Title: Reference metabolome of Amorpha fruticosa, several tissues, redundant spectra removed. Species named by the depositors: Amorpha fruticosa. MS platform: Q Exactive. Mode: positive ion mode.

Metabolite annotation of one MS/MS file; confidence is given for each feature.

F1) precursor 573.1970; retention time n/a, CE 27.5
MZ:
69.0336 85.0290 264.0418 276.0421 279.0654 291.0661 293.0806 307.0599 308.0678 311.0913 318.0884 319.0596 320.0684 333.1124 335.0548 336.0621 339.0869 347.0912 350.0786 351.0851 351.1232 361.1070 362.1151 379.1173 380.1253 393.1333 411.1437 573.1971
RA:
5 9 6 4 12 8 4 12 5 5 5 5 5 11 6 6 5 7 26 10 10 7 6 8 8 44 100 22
The ion is C29H33O12+. (p = 0.97).
Assigned peaks: 573.1971 C29H33O12+ (precursor); 411.1437 C23H23O7+ loss of C6H10O5; 393.1333 C23H21O6+ loss of C6H12O6; 379.1173 C22H19O6+ loss of C7H14O6; 361.1070 C22H17O5+; 351.1232 C21H19O5+; 350.0786 C20H14O6+•; 347.0912 C21H15O5+; 339.0869 C19H15O6+; 335.0548 C19H11O6+; 333.1124 C21H17O4+; 319.0596 C19H11O5+; 311.0913 C18H15O5+; 307.0599 C18H11O5+; 291.0661 C18H11O4+; 279.0654 C17H11O4+; 85.0290 C4H5O2+; 69.0336 C4H5O+
Structure candidates for C29H32O12 [M+H]+, most likely first: COc1cc2c(cc1OC)-c1c(oc3c4c(ccc3c1=O)OC(C(C)(C)OC1OC(CO)C(O)C(O)C1O)C4)CO2 (0.17); COc1cc2c(cc1OC)-c1c(oc3c4c(ccc3c1=O)OC(C(C)(C)OC1OC(CO)C(O)C(O)C1O)C4)OC2 (0.04); none of these (0.79)

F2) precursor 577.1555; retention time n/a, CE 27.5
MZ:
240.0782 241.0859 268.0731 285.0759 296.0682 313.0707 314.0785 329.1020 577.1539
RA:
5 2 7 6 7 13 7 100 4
Likely formula C27H28O14 ([M+H]+, ion C27H29O14+). (p = 0.96).
Assigned peaks: 577.1539 C27H29O14+ (precursor); 329.1020 C18H17O6+; 313.0707 C17H13O6+; 285.0759 C16H13O5+

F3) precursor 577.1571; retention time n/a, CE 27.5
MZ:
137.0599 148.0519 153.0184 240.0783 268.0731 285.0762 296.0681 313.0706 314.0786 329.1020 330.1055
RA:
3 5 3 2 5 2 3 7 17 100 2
Likely formula C27H28O14 ([M+H]+, ion C27H29O14+). (p = 0.96).
Assigned peaks: 329.1020 C18H17O6+; 314.0786 C17H14O6+•; 313.0706 C17H13O6+

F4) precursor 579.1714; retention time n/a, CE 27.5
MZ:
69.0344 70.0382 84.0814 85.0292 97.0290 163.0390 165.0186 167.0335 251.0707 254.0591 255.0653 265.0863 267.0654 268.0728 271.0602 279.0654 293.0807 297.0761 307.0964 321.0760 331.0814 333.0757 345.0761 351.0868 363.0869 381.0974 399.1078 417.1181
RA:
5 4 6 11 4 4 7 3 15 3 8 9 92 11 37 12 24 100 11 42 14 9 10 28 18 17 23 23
Likely formula C27H30O14 ([M+H]+, ion C27H31O14+). (p = 0.95).
Assigned peaks: 417.1181 C21H21O9+ loss of C6H10O5; 399.1078 C21H19O8+ loss of C6H12O6; 381.0974 C21H17O7+ loss of C6H14O7; 351.0868 C20H15O6+; 331.0814 C17H15O7+; 321.0760 C19H13O5+; 307.0964 C19H15O4+; 297.0761 C17H13O5+; 293.0807 C18H13O4+; 279.0654 C17H11O4+; 271.0602 C15H11O5+; 268.0728 C16H12O4+•; 267.0654 C16H11O4+; 265.0863 C17H13O3+; 255.0653 C15H11O4+; 251.0707 C16H11O3+; 165.0186 C8H5O4+; 163.0390 C9H7O3+; 85.0292 C4H5O2+; 69.0344 C4H5O+

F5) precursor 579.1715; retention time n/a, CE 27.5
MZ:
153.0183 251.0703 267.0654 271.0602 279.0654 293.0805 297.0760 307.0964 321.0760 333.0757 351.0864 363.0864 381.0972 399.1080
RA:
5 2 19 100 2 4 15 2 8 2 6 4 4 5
Likely formula C27H30O14 ([M+H]+, ion C27H31O14+). (p = 0.99).
Assigned peaks: 399.1080 C21H19O8+ loss of C6H12O6; 351.0864 C20H15O6+; 321.0760 C19H13O5+; 297.0760 C17H13O5+; 271.0602 C15H11O5+; 267.0654 C16H11O4+; 153.0183 C7H5O4+

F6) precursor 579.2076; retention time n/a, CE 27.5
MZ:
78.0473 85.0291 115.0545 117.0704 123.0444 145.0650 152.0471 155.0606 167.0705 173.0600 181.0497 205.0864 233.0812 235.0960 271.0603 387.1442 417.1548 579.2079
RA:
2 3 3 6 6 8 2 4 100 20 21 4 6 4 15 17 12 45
The ion is C28H35O13+. Class: Lignan glycosides. (p = 1.00).
Assigned peaks: 579.2079 C28H35O13+ (precursor); 417.1548 C22H25O8+ loss of C6H10O5; 387.1442 C21H23O7+ loss of C7H12O6; 271.0603 C15H11O5+; 235.0960 C13H15O4+; 233.0812 C13H13O4+; 205.0864 C12H13O3+; 181.0497 C9H9O4+; 173.0600 C11H9O2+; 167.0705 C9H11O3+; 145.0650 C10H9O+; 123.0444 C7H7O2+; 117.0704 C9H9+

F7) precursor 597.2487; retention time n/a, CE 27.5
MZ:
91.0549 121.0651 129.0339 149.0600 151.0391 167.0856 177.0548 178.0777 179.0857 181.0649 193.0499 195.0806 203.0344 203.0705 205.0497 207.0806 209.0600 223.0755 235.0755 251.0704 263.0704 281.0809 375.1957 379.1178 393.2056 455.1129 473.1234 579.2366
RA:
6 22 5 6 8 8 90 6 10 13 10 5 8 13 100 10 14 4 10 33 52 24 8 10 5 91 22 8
Best ion formula, uncertain: C36H37O8+. (p = 0.78).
Assigned peaks: 473.1234 C27H21O8+ loss of C9H16; 455.1129 C27H19O7+ loss of C9H18O; 393.2056 C25H29O4+; 379.1178 C22H19O6+; 375.1957 C25H27O3+; 281.0809 C17H13O4+; 263.0704 C17H11O3+; 251.0704 C16H11O3+; 235.0755 C16H11O2+; 223.0755 C15H11O2+; 209.0600 C14H9O2+; 207.0806 C15H11O+; 205.0497 C11H9O4+; 203.0705 C12H11O3+; 203.0344 C11H7O4+; 195.0806 C14H11O+; 193.0499 C10H9O4+; 181.0649 C13H9O+; 179.0857 C14H11+; 177.0548 C10H9O3+; 167.0856 C13H11+; 151.0391 C8H7O3+; 149.0600 C9H9O2+; 129.0339 C9H5O+; 121.0651 C8H9O+; 91.0549 C7H7+

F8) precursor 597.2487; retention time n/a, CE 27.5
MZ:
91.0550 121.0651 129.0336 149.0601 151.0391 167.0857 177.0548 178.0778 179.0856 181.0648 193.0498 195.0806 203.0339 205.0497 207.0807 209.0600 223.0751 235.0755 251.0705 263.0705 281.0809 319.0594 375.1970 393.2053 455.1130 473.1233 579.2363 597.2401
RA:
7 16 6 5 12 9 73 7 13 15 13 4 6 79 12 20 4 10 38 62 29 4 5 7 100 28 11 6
Best ion formula, uncertain: C36H37O8+. (p = 0.78).
Assigned peaks: 473.1233 C27H21O8+ loss of C9H16; 455.1130 C27H19O7+ loss of C9H18O; 375.1970 C25H27O3+; 281.0809 C17H13O4+; 263.0705 C17H11O3+; 251.0705 C16H11O3+; 235.0755 C16H11O2+; 223.0751 C15H11O2+; 209.0600 C14H9O2+; 207.0807 C15H11O+; 205.0497 C11H9O4+; 203.0339 C11H7O4+; 195.0806 C14H11O+; 193.0498 C10H9O4+; 181.0648 C13H9O+; 179.0856 C14H11+; 177.0548 C10H9O3+; 167.0857 C13H11+; 151.0391 C8H7O3+; 149.0601 C9H9O2+; 129.0336 C9H5O+; 121.0651 C8H9O+; 91.0550 C7H7+

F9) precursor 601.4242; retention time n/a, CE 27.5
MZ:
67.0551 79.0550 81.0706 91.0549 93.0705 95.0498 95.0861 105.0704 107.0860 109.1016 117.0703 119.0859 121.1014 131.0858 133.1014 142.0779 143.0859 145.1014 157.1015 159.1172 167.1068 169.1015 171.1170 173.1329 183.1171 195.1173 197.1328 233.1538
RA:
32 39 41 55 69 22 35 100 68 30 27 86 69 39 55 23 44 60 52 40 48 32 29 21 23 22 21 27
The ion is C40H57O4+. (p = 0.99).
Assigned peaks: 233.1538 C15H21O2+; 197.1328 C15H17+; 195.1173 C15H15+; 183.1171 C14H15+; 173.1329 C13H17+; 171.1170 C13H15+; 169.1015 C13H13+; 167.1068 C10H15O2+; 159.1172 C12H15+; 157.1015 C12H13+; 145.1014 C11H13+; 143.0859 C11H11+; 142.0779 C11H10+•; 133.1014 C10H13+; 131.0858 C10H11+; 121.1014 C9H13+; 119.0859 C9H11+; 117.0703 C9H9+; 109.1016 C8H13+; 107.0860 C8H11+; 105.0704 C8H9+; 95.0861 C7H11+; 95.0498 C6H7O+; 93.0705 C7H9+; 91.0549 C7H7+; 81.0706 C6H9+; 79.0550 C6H7+; 67.0551 C5H7+

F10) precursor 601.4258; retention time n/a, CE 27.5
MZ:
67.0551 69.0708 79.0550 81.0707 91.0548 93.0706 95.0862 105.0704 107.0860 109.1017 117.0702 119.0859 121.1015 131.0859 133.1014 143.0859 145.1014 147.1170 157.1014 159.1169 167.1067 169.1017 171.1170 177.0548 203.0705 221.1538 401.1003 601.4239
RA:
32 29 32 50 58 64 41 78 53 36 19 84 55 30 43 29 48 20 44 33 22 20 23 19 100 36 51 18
The ion is C40H57O4+. (p = 0.99).
Assigned peaks: 601.4239 C40H57O4+ (precursor); 221.1538 C14H21O2+; 203.0705 C12H11O3+; 177.0548 C10H9O3+; 171.1170 C13H15+; 169.1017 C13H13+; 167.1067 C10H15O2+; 159.1169 C12H15+; 157.1014 C12H13+; 147.1170 C11H15+; 145.1014 C11H13+; 143.0859 C11H11+; 133.1014 C10H13+; 131.0859 C10H11+; 121.1015 C9H13+; 119.0859 C9H11+; 117.0702 C9H9+; 109.1017 C8H13+; 107.0860 C8H11+; 105.0704 C8H9+; 95.0862 C7H11+; 93.0706 C7H9+; 91.0548 C7H7+; 81.0707 C6H9+; 79.0550 C6H7+; 69.0708 C5H9+; 67.0551 C5H7+

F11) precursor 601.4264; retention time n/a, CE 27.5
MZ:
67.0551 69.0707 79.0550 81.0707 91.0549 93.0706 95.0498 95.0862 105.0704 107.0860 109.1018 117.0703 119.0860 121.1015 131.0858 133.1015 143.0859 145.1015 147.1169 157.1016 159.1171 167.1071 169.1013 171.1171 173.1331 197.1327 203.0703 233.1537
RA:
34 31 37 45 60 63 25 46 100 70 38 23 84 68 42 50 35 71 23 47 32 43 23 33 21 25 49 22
The ion is C40H57O4+. (p = 0.99).
Assigned peaks: 233.1537 C15H21O2+; 203.0703 C12H11O3+; 197.1327 C15H17+; 173.1331 C13H17+; 171.1171 C13H15+; 169.1013 C13H13+; 167.1071 C10H15O2+; 159.1171 C12H15+; 157.1016 C12H13+; 147.1169 C11H15+; 145.1015 C11H13+; 143.0859 C11H11+; 133.1015 C10H13+; 131.0858 C10H11+; 121.1015 C9H13+; 119.0860 C9H11+; 117.0703 C9H9+; 109.1018 C8H13+; 107.0860 C8H11+; 105.0704 C8H9+; 95.0862 C7H11+; 95.0498 C6H7O+; 93.0706 C7H9+; 91.0549 C7H7+; 81.0707 C6H9+; 79.0550 C6H7+; 69.0707 C5H9+; 67.0551 C5H7+

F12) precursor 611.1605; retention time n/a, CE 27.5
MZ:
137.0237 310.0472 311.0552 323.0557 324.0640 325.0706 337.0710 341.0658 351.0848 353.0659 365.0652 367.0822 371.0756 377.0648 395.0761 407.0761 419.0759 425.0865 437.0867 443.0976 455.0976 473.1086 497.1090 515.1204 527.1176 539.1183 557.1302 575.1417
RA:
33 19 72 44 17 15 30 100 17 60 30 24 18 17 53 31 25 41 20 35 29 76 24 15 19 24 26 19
The ion is C27H31O16+. (p = 1.00).
Assigned peaks: 575.1417 C27H27O14+ loss of 2 H2O; 557.1302 C27H25O13+ loss of 3 H2O; 539.1183 C27H23O12+ loss of H8O4; 527.1176 C26H23O12+ loss of CH8O4; 515.1204 C25H23O12+ loss of C2H8O4; 497.1090 C25H21O11+ loss of C2H10O5; 473.1086 C23H21O11+ loss of C4H10O5; 443.0976 C22H19O10+ loss of C5H12O6; 371.0756 C19H15O8+; 367.0822 C20H15O7+; 353.0659 C19H13O7+; 341.0658 C18H13O7+; 337.0710 C19H13O6+; 325.0706 C18H13O6+; 324.0640 C18H12O6+•; 323.0557 C18H11O6+; 311.0552 C17H11O6+; 310.0472 C17H10O6+•; 137.0237 C7H5O3+

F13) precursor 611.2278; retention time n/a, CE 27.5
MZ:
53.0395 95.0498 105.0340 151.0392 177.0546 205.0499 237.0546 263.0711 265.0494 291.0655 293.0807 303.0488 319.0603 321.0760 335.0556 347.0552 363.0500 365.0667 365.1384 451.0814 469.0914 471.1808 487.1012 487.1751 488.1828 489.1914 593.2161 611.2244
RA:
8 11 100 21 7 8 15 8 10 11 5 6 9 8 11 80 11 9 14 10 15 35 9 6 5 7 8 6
Best ion formula, uncertain: C36H35O9+. (p = 0.58).
Assigned peaks: 611.2244 C36H35O9+ (precursor); 593.2161 C36H33O8+ loss of H2O; 489.1914 C29H29O7+ loss of C7H6O2; 487.1751 C29H27O7+ loss of C7H8O2; 471.1808 C29H27O6+ loss of C7H8O3; 469.0914 C27H17O8+ loss of C9H18O; 451.0814 C27H15O7+ loss of C9H20O2; 365.1384 C22H21O5+; 365.0667 C20H13O7+; 363.0500 C20H11O7+; 347.0552 C20H11O6+; 335.0556 C19H11O6+; 321.0760 C19H13O5+; 319.0603 C19H11O5+; 293.0807 C18H13O4+; 291.0655 C18H11O4+; 265.0494 C16H9O4+; 263.0711 C17H11O3+; 237.0546 C15H9O3+; 205.0499 C11H9O4+; 177.0546 C10H9O3+; 151.0392 C8H7O3+; 105.0340 C7H5O+; 95.0498 C6H7O+; 53.0395 C4H5+

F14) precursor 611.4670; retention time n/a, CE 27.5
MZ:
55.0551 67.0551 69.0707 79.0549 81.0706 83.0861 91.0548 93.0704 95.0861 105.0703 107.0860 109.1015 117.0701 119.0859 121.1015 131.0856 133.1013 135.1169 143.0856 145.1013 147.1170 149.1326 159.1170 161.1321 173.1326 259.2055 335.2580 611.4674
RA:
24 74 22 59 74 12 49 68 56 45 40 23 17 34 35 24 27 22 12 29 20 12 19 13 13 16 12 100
The ion is C39H63O5+. (p = 0.99).
Assigned peaks: 611.4674 C39H63O5+ (precursor); 335.2580 C21H35O3+; 259.2055 C18H27O+; 173.1326 C13H17+; 161.1321 C12H17+; 159.1170 C12H15+; 149.1326 C11H17+; 147.1170 C11H15+; 145.1013 C11H13+; 143.0856 C11H11+; 135.1169 C10H15+; 133.1013 C10H13+; 131.0856 C10H11+; 121.1015 C9H13+; 119.0859 C9H11+; 117.0701 C9H9+; 109.1015 C8H13+; 107.0860 C8H11+; 105.0703 C8H9+; 95.0861 C7H11+; 93.0704 C7H9+; 91.0548 C7H7+; 83.0861 C6H11+; 81.0706 C6H9+; 79.0549 C6H7+; 69.0707 C5H9+; 67.0551 C5H7+; 55.0551 C4H7+

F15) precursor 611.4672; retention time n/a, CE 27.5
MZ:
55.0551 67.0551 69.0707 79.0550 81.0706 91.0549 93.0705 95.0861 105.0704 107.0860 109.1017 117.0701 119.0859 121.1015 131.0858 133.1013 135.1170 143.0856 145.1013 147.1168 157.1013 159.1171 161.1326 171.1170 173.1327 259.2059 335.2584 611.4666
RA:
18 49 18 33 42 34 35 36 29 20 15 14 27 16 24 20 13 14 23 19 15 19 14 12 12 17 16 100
The ion is C39H63O5+. (p = 0.99).
Assigned peaks: 611.4666 C39H63O5+ (precursor); 335.2584 C21H35O3+; 259.2059 C18H27O+; 173.1327 C13H17+; 171.1170 C13H15+; 161.1326 C12H17+; 159.1171 C12H15+; 157.1013 C12H13+; 147.1168 C11H15+; 145.1013 C11H13+; 143.0856 C11H11+; 135.1170 C10H15+; 133.1013 C10H13+; 131.0858 C10H11+; 121.1015 C9H13+; 119.0859 C9H11+; 117.0701 C9H9+; 109.1017 C8H13+; 107.0860 C8H11+; 105.0704 C8H9+; 95.0861 C7H11+; 93.0705 C7H9+; 91.0549 C7H7+; 81.0706 C6H9+; 79.0550 C6H7+; 69.0707 C5H9+; 67.0551 C5H7+; 55.0551 C4H7+

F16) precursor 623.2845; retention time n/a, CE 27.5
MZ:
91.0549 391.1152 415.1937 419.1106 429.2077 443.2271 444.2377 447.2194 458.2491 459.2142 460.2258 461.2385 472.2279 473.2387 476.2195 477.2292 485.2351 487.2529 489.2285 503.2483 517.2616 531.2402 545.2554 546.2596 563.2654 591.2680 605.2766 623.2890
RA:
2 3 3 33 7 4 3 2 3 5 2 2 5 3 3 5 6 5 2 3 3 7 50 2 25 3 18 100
Likely formula C36H38N4O6 ([M+H]+, ion C36H39N4O6+). (p = 0.93).
Assigned peaks: 623.2890 C36H39N4O6+ (precursor); 605.2766 C36H37N4O5+ loss of H2O; 563.2654 C34H35N4O4+ loss of C2H4O2; 545.2554 C34H33N4O3+ loss of C2H6O3; 531.2402 C33H31N4O3+ loss of C3H8O3; 517.2616 C33H33N4O2+ loss of C3H6O4; 485.2351 C32H29N4O+ loss of C4H10O5; 477.2292 C30H29N4O2+ loss of C6H10O4; 476.2195 C27H30N3O5+ loss of C9H9NO; 472.2279 C33H30NO2+ loss of C3H9N3O4; 458.2491 C33H32NO+ loss of C3H7N3O5; 447.2194 C29H27N4O+ loss of C7H12O5; 419.1106 C22H17N3O6+•; 91.0549 C7H7+
Structure candidates for C36H38N4O6 [M+H]+, most likely first: C=Cc1c(C)c2cc3nc(cc4nc(cc5[nH]c(cc1[nH]2)c(C)c5CCC(=O)O)C(CCC(=O)O)=C4C)C(C)=C3C(C)OC(C)=O (0.10); C=Cc1c(C)c2cc3nc(cc4nc(cc5[nH]c(cc1[nH]2)c(C)c5C(C)OC(C)=O)C(C)=C4CCC(=O)O)C(CCC(=O)O)=C3C (0.05); none of these (0.85)

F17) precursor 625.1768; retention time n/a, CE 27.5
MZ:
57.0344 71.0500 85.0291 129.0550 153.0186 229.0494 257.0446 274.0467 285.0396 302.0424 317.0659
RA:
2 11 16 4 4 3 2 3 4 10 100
The ion is C28H33O16+. (p = 1.00).
Assigned peaks: 317.0659 C16H13O7+; 302.0424 C15H10O7+•; 153.0186 C7H5O4+; 85.0291 C4H5O2+; 71.0500 C4H7O+

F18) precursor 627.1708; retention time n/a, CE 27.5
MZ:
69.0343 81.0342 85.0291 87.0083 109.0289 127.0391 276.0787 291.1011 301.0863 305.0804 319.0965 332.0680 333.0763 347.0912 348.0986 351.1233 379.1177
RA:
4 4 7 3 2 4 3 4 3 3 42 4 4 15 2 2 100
Likely formula C31H30O14 ([M+H]+, ion C31H31O14+). (p = 0.98).
Assigned peaks: 379.1177 C22H19O6+; 347.0912 C21H15O5+; 319.0965 C20H15O4+; 291.1011 C19H15O3+; 127.0391 C6H7O3+; 85.0291 C4H5O2+; 81.0342 C5H5O+

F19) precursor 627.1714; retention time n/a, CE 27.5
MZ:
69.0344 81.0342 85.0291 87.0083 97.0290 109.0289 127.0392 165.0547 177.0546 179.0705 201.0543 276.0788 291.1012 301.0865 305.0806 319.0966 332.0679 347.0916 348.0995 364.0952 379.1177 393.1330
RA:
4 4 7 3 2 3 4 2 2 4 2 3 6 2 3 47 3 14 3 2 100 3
Likely formula C31H30O14 ([M+H]+, ion C31H31O14+). (p = 0.97).
Assigned peaks: 379.1177 C22H19O6+; 347.0916 C21H15O5+; 319.0966 C20H15O4+; 291.1012 C19H15O3+; 179.0705 C10H11O3+; 127.0392 C6H7O3+; 85.0291 C4H5O2+; 69.0344 C4H5O+

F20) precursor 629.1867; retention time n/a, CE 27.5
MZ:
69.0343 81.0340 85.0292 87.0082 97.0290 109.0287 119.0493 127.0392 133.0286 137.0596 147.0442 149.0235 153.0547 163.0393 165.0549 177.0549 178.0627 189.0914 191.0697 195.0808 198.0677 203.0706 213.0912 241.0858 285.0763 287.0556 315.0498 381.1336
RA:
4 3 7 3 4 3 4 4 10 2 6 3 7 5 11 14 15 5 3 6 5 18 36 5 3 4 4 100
Likely formula C31H32O14 ([M+H]+, ion C31H33O14+). (p = 0.98).
Assigned peaks: 381.1336 C22H21O6+; 241.0858 C15H13O3+; 213.0912 C14H13O2+; 203.0706 C12H11O3+; 195.0808 C14H11O+; 189.0914 C12H13O2+; 178.0627 C10H10O3+•; 177.0549 C10H9O3+; 165.0549 C9H9O3+; 163.0393 C9H7O3+; 153.0547 C8H9O3+; 147.0442 C9H7O2+; 133.0286 C8H5O2+; 85.0292 C4H5O2+; 69.0343 C4H5O+

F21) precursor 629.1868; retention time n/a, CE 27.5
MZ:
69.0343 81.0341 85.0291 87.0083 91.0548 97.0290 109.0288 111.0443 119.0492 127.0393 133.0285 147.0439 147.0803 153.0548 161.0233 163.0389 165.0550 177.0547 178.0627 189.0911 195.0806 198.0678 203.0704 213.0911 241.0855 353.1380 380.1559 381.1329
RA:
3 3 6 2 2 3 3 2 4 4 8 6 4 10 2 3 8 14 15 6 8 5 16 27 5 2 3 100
Likely formula C31H32O14 ([M+H]+, ion C31H33O14+). (p = 0.98).
Assigned peaks: 381.1329 C22H21O6+; 241.0855 C15H13O3+; 213.0911 C14H13O2+; 203.0704 C12H11O3+; 195.0806 C14H11O+; 189.0911 C12H13O2+; 178.0627 C10H10O3+•; 177.0547 C10H9O3+; 165.0550 C9H9O3+; 153.0548 C8H9O3+; 147.0439 C9H7O2+; 133.0285 C8H5O2+; 85.0291 C4H5O2+

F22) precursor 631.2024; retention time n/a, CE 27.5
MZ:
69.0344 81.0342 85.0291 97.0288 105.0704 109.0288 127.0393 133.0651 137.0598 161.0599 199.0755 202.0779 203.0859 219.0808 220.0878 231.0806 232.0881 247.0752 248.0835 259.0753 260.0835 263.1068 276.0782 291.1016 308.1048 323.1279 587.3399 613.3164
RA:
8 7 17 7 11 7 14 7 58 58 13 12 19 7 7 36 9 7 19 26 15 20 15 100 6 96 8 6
The ion is C31H35O14+. (p = 0.97).
Assigned peaks: 323.1279 C20H19O4+; 291.1016 C19H15O3+; 276.0782 C18H12O3+•; 263.1068 C18H15O2+; 260.0835 C18H12O2+•; 259.0753 C18H11O2+; 248.0835 C17H12O2+•; 247.0752 C17H11O2+; 231.0806 C17H11O+; 219.0808 C16H11O+; 203.0859 C16H11+; 202.0779 C16H10+•; 199.0755 C13H11O2+; 161.0599 C10H9O2+; 137.0598 C8H9O2+; 133.0651 C9H9O+; 127.0393 C6H7O3+; 109.0288 C6H5O2+; 105.0704 C8H9+; 97.0288 C5H5O2+; 85.0291 C4H5O2+; 81.0342 C5H5O+; 69.0344 C4H5O+
